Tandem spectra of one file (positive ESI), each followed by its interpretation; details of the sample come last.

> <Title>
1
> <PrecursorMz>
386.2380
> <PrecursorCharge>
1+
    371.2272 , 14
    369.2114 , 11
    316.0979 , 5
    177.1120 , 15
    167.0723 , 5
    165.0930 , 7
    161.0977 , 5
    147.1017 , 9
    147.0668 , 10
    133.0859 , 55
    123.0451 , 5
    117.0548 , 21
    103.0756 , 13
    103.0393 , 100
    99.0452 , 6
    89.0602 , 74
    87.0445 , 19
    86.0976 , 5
C16H36NO9+; most likely C16H32O9 as [M+NH4]+. No structure assigned. Estimated probability 0.96. Elutes at 2.4 min.
Peak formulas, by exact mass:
  369.2114 C16H33O9+ (loss of NH3)
  177.1120 C8H17O4+
  147.1017 C7H15O3+
  123.0451 C7H7O2+
  117.0548 C5H9O3+
  103.0756 C5H11O2+
  103.0393 C4H7O3+
  89.0602 C4H9O2+
  87.0445 C4H7O2+

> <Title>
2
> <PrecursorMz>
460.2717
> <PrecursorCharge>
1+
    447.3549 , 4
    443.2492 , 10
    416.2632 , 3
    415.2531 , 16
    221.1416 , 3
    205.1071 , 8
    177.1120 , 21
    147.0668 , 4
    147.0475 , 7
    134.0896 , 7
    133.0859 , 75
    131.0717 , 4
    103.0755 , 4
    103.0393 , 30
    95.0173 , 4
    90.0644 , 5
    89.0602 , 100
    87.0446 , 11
C19H42NO11+; most likely C19H38O11 as [M+NH4]+. No structure assigned. Estimated probability 0.95. Elutes at 2.4 min.
Structure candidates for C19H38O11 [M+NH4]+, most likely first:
  O=C(O)CCOCCOCCOCCOCCOCCOCCOCCOCCO: 0.11
  COC(=O)COCCOCCOCCOCCOCCOCCOCCOCCO: 0.09
  not listed: 0.80
Peak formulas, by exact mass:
  443.2492 C19H39O11+ (loss of NH3)
  415.2531 C18H39O10+ (loss of CH3NO)
  205.1071 C9H17O5+
  177.1120 C8H17O4+
  103.0755 C5H11O2+
  103.0393 C4H7O3+
  89.0602 C4H9O2+
  87.0446 C4H7O2+

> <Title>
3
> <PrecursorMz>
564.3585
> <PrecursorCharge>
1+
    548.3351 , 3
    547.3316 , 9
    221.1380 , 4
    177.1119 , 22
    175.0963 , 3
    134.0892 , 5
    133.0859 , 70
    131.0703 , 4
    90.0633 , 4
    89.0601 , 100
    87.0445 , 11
Neutral formula C24H50O13 ([M+NH4]+); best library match dodecaethylene glycol, SMILES OCCOCCOCCOCCOCCOCCOCCOCCOCCOCCOCCOCCO. Elutes at 2.4 min.
Peak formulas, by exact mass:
  547.3316 C24H51O13+ (loss of NH3)
  221.1380 C10H21O5+ (piece *CCOCCOCCOCCOCCO)
  177.1119 C8H17O4+ (piece *CCOCCOCCOCCO)
  175.0963 C8H15O4+
  131.0703 C6H11O3+
  89.0601 C4H9O2+ (piece *CCOCCO)
  87.0445 C4H7O2+

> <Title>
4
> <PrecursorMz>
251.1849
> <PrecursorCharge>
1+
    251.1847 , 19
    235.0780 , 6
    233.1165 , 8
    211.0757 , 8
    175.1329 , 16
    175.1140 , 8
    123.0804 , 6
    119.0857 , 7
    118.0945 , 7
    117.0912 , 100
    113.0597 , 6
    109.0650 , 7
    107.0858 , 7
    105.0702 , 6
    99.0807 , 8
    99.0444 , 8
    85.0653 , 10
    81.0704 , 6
C12H27O5+; most likely C12H26O5 as [M+H]+. No structure assigned. Estimated probability 0.98. Elutes at 2.5 min.
Peak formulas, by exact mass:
  251.1847 C12H27O5+ precursor
  175.1329 C9H19O3+ (loss of C3H8O2)
  123.0804 C8H11O+ (loss of C4H16O4)
  119.0857 C9H11+ (loss of C3H16O5)
  117.0912 C6H13O2+ (loss of C6H14O3)
  113.0597 C6H9O2+ (loss of C6H18O3)
  109.0650 C7H9O+ (loss of C5H18O4)
  107.0858 C8H11+ (loss of C4H16O5)
  105.0702 C8H9+ (loss of C4H18O5)
  99.0807 C6H11O+ (loss of C6H16O4)
  99.0444 C5H7O2+ (loss of C7H20O3)
  85.0653 C5H9O+ (loss of C7H18O4)
  81.0704 C6H9+ (loss of C6H18O5)

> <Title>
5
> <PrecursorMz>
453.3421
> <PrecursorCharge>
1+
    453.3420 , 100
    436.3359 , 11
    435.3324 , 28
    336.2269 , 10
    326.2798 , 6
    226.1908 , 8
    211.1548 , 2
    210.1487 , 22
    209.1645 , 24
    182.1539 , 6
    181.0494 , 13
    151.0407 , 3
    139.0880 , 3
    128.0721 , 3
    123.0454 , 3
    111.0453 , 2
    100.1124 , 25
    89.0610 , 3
Composition C24H45N4O4+; not identified further. Estimated probability 1.00. Elutes at 2.5 min.
Peak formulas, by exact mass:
  453.3420 C24H45N4O4+ precursor
  435.3324 C24H43N4O3+ (loss of H2O)
  336.2269 C18H30N3O3+ (loss of C6H15NO)
  326.2798 C18H36N3O2+ (loss of C6H9NO2)
  226.1908 C12H24N3O+
  210.1487 C12H20NO2+
  209.1645 C12H21N2O+
  182.1539 C11H20NO+
  181.0494 C9H9O4+
  100.1124 C6H14N+

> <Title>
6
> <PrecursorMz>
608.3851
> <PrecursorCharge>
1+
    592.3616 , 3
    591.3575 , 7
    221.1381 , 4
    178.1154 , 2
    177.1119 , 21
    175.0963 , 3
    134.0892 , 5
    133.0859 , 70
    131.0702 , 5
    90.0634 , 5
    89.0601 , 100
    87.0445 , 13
C26H54O14, seen as [M+NH4]+. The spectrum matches HO-PEG13-OH, OCCOCCOCCOCCOCCOCCOCCOCCOCCOCCOCCOCCOCCO (MSI level 2). Elutes at 2.5 min.
Peak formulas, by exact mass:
  221.1381 C10H21O5+ (piece *CCOCCOCCOCCOCCO)
  177.1119 C8H17O4+ (piece *CCOCCOCCOCCO)
  89.0601 C4H9O2+ (piece *CCOCCO)
  87.0445 C4H7O2+

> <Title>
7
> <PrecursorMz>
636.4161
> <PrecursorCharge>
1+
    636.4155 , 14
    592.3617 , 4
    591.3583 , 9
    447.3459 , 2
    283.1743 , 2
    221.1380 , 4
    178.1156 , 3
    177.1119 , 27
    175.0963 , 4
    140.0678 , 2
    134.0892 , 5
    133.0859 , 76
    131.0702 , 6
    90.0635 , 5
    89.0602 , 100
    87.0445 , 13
C28H62NO14+; most likely C28H58O14 as [M+NH4]+. No structure assigned. Estimated probability 0.94. Elutes at 2.5 min.
Structure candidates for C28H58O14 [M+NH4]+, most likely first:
  CCOCCOCCOCCOCCOCCOCCOCCOCCOCCOCCOCCOCCOCCO: 0.19
  OCCOCCOCCOCCOCCOCCOCCCCOCCOCCOCCOCCOCCOCCO (in silico): 0.13
  not listed: 0.68
Peak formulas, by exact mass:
  636.4155 C28H62NO14+ precursor
  591.3583 C26H55O14+ (loss of C2H7N)
  221.1380 C10H21O5+
  177.1119 C8H17O4+
  131.0702 C6H11O3+
  89.0602 C4H9O2+
  87.0445 C4H7O2+

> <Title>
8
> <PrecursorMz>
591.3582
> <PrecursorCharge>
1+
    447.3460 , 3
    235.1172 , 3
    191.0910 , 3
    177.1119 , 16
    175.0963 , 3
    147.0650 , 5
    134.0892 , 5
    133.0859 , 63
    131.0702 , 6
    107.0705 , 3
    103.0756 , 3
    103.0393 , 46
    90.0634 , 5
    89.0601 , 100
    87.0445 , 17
Formula C26H54O14, ion [M+H]+. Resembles HO-PEG13-OH (OCCOCCOCCOCCOCCOCCOCCOCCOCCOCCOCCOCCOCCO) but not peak for peak; possibly an isomer. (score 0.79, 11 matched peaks). Elutes at 2.5 min.
Peak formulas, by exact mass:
  177.1119 C8H17O4+
  175.0963 C8H15O4+
  131.0702 C6H11O3+
  89.0601 C4H9O2+
  87.0445 C4H7O2+

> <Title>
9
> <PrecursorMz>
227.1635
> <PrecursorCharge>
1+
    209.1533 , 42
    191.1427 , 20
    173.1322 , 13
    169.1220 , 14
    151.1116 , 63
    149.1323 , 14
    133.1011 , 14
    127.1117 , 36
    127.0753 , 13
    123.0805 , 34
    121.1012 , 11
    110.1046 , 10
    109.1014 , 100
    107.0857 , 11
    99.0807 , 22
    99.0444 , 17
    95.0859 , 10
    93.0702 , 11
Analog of 7-methylidene-10-oxo-4-propan-2-ylundec-5-enoic acid (C=C(C=CC(CCC(=O)O)C(C)C)CCC(C)=O); mass difference -26.0157, -C2H2. Ion C13H23O3+, neutral C13H22O3. The scaffold is a hypothesis. Elutes at 2.5 min.
Peak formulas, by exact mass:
  209.1533 C13H21O2+ (loss of H2O)
  191.1427 C13H19O+ (loss of 2 H2O)
  173.1322 C13H17+ (loss of 3 H2O)
  169.1220 C10H17O2+ (loss of C3H6O)
  151.1116 C10H15O+ (loss of C3H8O2)
  149.1323 C11H17+ (loss of C2H6O3)
  127.1117 C8H15O+ (loss of C5H8O2)
  127.0753 C7H11O2+ (loss of C6H12O)
  123.0805 C8H11O+ (loss of C5H12O2)
  121.1012 C9H13+ (loss of C4H10O3)
  109.1014 C8H13+ (loss of C5H10O3)
  107.0857 C8H11+ (loss of C5H12O3)
  99.0444 C5H7O2+ (loss of C8H16O)
  95.0859 C7H11+ (loss of C6H12O3)
  93.0702 C7H9+ (loss of C6H14O3)

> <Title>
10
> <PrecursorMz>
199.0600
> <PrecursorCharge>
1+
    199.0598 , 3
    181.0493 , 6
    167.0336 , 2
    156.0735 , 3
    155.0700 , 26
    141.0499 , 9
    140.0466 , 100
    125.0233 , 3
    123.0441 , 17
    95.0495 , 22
[M+H]+ of Syringic acid (C9H10O5); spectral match. c1(C(=O)O)cc(OC)c(O)c(OC)c1. Elutes at 2.5 min.
Peak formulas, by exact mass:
  199.0598 C9H11O5+ precursor
  181.0493 C9H9O4+ (loss of H2O)
  167.0336 C8H7O4+ (loss of CH4O)
  155.0700 C8H11O3+ (loss of CO2)
  140.0466 C7H8O3+•
  125.0233 C6H5O3+ (loss of C3H6O2)
  123.0441 C7H7O2+ (loss of C2H4O3)
  95.0495 C6H7O+ (loss of C3H4O4)

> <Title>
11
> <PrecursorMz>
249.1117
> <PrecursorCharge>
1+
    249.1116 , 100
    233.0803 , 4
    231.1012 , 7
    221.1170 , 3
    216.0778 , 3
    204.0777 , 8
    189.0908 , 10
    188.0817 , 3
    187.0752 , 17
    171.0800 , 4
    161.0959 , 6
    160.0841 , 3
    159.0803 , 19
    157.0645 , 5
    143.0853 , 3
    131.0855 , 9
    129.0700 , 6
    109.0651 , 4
Composition C14H17O4+; not identified further. Estimated probability 1.00. Elutes at 2.6 min.
Peak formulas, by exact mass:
  249.1116 C14H17O4+ precursor
  233.0803 C13H13O4+ (loss of CH4)
  231.1012 C14H15O3+ (loss of H2O)
  221.1170 C13H17O3+ (loss of CO)
  216.0778 C13H12O3+•
  204.0777 C12H12O3+•
  189.0908 C12H13O2+ (loss of C2H4O2)
  187.0752 C12H11O2+ (loss of C2H6O2)
  171.0800 C12H11O+ (loss of C2H6O3)
  161.0959 C11H13O+ (loss of C3H4O3)
  159.0803 C11H11O+ (loss of C3H6O3)
  157.0645 C11H9O+ (loss of C3H8O3)
  143.0853 C11H11+ (loss of C3H6O4)
  131.0855 C10H11+ (loss of C4H6O4)
  129.0700 C10H9+ (loss of C4H8O4)
  109.0651 C7H9O+ (loss of C7H8O3)

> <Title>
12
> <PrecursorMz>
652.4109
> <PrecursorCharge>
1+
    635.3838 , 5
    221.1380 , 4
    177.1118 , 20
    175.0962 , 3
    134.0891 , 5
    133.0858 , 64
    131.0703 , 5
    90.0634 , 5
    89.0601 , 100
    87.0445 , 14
Tentative: HO-PEG14-OH (C28H58O15, [M+NH4]+), OCCOCCOCCOCCOCCOCCOCCOCCOCCOCCOCCOCCOCCOCCO, or a close isomer. Elutes at 2.6 min.
Peak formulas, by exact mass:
  221.1380 C10H21O5+
  177.1118 C8H17O4+
  175.0962 C8H15O4+
  131.0703 C6H11O3+
  89.0601 C4H9O2+
  87.0445 C4H7O2+

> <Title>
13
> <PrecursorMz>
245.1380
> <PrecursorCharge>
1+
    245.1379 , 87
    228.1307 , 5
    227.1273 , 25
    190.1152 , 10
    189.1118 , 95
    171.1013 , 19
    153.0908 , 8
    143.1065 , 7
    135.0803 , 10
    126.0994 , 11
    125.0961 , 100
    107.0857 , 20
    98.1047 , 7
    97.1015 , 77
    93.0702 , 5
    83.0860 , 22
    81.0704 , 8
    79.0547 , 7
Composition C12H21O5+; not identified further. Estimated probability 0.99. Elutes at 2.6 min.
Peak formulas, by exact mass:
  245.1379 C12H21O5+ precursor
  227.1273 C12H19O4+ (loss of H2O)
  189.1118 C9H17O4+ (loss of C3H4O)
  171.1013 C9H15O3+ (loss of C3H6O2)
  153.0908 C9H13O2+ (loss of C3H8O3)
  143.1065 C8H15O2+ (loss of C4H6O3)
  135.0803 C9H11O+ (loss of C3H10O4)
  125.0961 C8H13O+ (loss of C4H8O4)
  107.0857 C8H11+ (loss of C4H10O5)
  97.1015 C7H13+ (loss of C5H8O5)
  93.0702 C7H9+ (loss of C5H12O5)
  83.0860 C6H11+ (loss of C6H10O5)
  81.0704 C6H9+ (loss of C6H12O5)
  79.0547 C6H7+ (loss of C6H14O5)

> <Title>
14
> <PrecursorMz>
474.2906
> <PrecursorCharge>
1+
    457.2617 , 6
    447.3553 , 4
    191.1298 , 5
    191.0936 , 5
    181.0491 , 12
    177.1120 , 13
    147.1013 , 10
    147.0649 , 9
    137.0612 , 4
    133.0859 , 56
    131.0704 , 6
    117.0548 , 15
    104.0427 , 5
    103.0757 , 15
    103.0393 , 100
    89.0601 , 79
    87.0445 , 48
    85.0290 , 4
C20H44NO11+; most likely C20H40O11 as [M+NH4]+. No structure assigned. Estimated probability 0.95. Elutes at 2.6 min.
Structure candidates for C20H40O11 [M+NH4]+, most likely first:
  CCOC(=O)COCCOCCOCCOCCOCCOCCOCCOCCO (in silico): 0.19
  not listed: 0.81
Peak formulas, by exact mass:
  181.0491 C9H9O4+
  177.1120 C8H17O4+
  147.1013 C7H15O3+
  147.0649 C6H11O4+
  131.0704 C6H11O3+
  117.0548 C5H9O3+
  103.0757 C5H11O2+
  103.0393 C4H7O3+
  89.0601 C4H9O2+
  87.0445 C4H7O2+
  85.0290 C4H5O2+

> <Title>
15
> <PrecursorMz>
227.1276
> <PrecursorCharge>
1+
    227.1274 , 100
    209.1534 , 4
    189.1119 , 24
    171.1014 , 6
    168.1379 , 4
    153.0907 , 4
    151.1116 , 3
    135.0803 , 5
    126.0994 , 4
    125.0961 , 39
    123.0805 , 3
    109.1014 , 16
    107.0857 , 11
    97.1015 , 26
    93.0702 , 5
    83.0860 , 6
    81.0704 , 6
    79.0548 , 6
Composition C12H19O4+; not identified further. Estimated probability 1.00. Elutes at 2.7 min.
Peak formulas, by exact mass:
  227.1274 C12H19O4+ precursor
  189.1119 C9H17O4+ (loss of C3H2)
  171.1014 C9H15O3+ (loss of C3H4O)
  153.0907 C9H13O2+ (loss of C3H6O2)
  151.1116 C10H15O+ (loss of C2H4O3)
  135.0803 C9H11O+ (loss of C3H8O3)
  125.0961 C8H13O+ (loss of C4H6O3)
  123.0805 C8H11O+ (loss of C4H8O3)
  109.1014 C8H13+ (loss of C4H6O4)
  107.0857 C8H11+ (loss of C4H8O4)
  97.1015 C7H13+ (loss of C5H6O4)
  93.0702 C7H9+ (loss of C5H10O4)
  83.0860 C6H11+ (loss of C6H8O4)
  81.0704 C6H9+ (loss of C6H10O4)
  79.0548 C6H7+ (loss of C6H12O4)

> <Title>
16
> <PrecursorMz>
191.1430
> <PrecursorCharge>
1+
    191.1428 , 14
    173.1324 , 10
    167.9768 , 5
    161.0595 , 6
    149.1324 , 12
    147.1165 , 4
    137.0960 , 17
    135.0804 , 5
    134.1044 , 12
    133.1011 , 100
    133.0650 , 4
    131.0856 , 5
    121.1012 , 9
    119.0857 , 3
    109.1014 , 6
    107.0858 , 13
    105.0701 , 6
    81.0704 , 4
Composition C13H19O+; not identified further. Estimated probability 1.00. Elutes at 2.7 min.
Peak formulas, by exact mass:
  191.1428 C13H19O+ precursor
  173.1324 C13H17+ (loss of H2O)
  149.1324 C11H17+ (loss of C2H2O)
  137.0960 C9H13O+ (loss of C4H6)
  135.0804 C9H11O+ (loss of C4H8)
  133.0650 C9H9O+ (loss of C4H10)
  131.0856 C10H11+ (loss of C3H8O)
  121.1012 C9H13+ (loss of C4H6O)
  109.1014 C8H13+ (loss of C5H6O)
  107.0858 C8H11+ (loss of C5H8O)
  105.0701 C8H9+ (loss of C5H10O)

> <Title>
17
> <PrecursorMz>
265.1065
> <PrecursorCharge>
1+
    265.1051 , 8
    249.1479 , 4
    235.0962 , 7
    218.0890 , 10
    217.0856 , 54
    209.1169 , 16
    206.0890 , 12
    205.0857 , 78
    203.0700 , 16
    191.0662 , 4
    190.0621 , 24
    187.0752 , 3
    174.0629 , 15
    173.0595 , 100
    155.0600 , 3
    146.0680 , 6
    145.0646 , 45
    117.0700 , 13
Composition C14H17O5+; not identified further. Estimated probability 1.00. Elutes at 2.7 min.
Peak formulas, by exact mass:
  265.1051 C14H17O5+ precursor
  235.0962 C13H15O4+ (loss of CH2O)
  217.0856 C13H13O3+ (loss of CH4O2)
  209.1169 C12H17O3+ (loss of C2O2)
  205.0857 C12H13O3+ (loss of C2H4O2)
  203.0700 C12H11O3+ (loss of C2H6O2)
  190.0621 C11H10O3+•
  173.0595 C11H9O2+ (loss of C3H8O3)
  145.0646 C10H9O+ (loss of C4H8O4)
  117.0700 C9H9+ (loss of C5H8O5)

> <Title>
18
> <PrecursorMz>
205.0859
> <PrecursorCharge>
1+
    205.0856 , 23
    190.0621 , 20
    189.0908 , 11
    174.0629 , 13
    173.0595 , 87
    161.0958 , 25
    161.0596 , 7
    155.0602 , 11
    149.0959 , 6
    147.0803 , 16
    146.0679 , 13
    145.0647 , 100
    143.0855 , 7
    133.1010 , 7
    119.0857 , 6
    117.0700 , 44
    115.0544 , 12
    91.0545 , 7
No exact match. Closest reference: Sinapyl alcohol, COc1cc(C=CCO)cc(OC)c1O ([M+H-H2O]+ 193.0859), shifted by +12.0000 (+C). Ion formula C12H13O3+. The formula is firmer than the structure. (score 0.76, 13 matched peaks) Possibly an in-source product of scan 17. Elutes at 2.7 min.
Peak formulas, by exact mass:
  205.0856 C12H13O3+ precursor
  190.0621 C11H10O3+•
  173.0595 C11H9O2+ (loss of CH4O)
  161.0596 C10H9O2+ (loss of C2H4O)
  147.0803 C10H11O+ (loss of C2H2O2)
  145.0647 C10H9O+ (loss of C2H4O2)
  143.0855 C11H11+ (loss of CH2O3)
  119.0857 C9H11+ (loss of C3H2O3)
  117.0700 C9H9+ (loss of C3H4O3)
  115.0544 C9H7+ (loss of C3H6O3)
  91.0545 C7H7+ (loss of C5H6O3)

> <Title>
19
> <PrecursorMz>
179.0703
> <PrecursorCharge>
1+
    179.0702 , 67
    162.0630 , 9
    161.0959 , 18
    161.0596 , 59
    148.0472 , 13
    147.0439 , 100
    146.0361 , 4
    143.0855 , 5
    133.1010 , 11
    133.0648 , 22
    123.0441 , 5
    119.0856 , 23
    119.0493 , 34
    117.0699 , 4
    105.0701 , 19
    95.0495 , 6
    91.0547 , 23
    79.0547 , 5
Formula C10H10O3, ion [M+H]+. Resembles Coniferyl aldehyde (COc1cc(C=CC=O)ccc1O) but not peak for peak; possibly an isomer. Elutes at 2.7 min.
Peak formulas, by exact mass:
  179.0702 C10H11O3+ precursor
  161.0596 C10H9O2+ (loss of H2O)
  147.0439 C9H7O2+ (loss of CH4O)
  133.0648 C9H9O+ (loss of CH2O2)
  123.0441 C7H7O2+ (loss of C3H4O)
  119.0493 C8H7O+ (loss of C2H4O2)
  105.0701 C8H9+ (loss of C2H2O3)
  95.0495 C6H7O+ (loss of C4H4O2)
  91.0547 C7H7+ (loss of C3H4O3)
  79.0547 C6H7+ (loss of C4H4O3)

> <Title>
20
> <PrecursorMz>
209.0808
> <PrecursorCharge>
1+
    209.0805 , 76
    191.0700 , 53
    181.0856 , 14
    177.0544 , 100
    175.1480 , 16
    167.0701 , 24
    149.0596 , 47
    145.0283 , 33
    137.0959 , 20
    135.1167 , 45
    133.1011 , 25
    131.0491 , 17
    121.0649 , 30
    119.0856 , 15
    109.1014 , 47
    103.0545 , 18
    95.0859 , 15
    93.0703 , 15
Composition C11H13O4+; not identified further. Estimated probability 1.00. Elutes at 2.8 min.
Peak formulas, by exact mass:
  209.0805 C11H13O4+ precursor
  191.0700 C11H11O3+ (loss of H2O)
  181.0856 C10H13O3+ (loss of CO)
  177.0544 C10H9O3+ (loss of CH4O)
  167.0701 C9H11O3+ (loss of C2H2O)
  149.0596 C9H9O2+ (loss of C2H4O2)
  145.0283 C9H5O2+ (loss of C2H8O2)
  137.0959 C9H13O+ (loss of C2O3)
  131.0491 C9H7O+ (loss of C2H6O3)
  121.0649 C8H9O+ (loss of C3H4O3)
  119.0856 C9H11+ (loss of C2H2O4)
  109.1014 C8H13+ (loss of C3O4)
  103.0545 C8H7+ (loss of C3H6O4)
  95.0859 C7H11+ (loss of C4H2O4)
  93.0703 C7H9+ (loss of C4H4O4)

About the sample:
Listed for the study as a whole: Homo sapiens, environmental samples
MS platform: Orbitrap (Q-Exactive)
Study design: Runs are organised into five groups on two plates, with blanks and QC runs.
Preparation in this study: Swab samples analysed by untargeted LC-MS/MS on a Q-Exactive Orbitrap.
This injection: material: swab
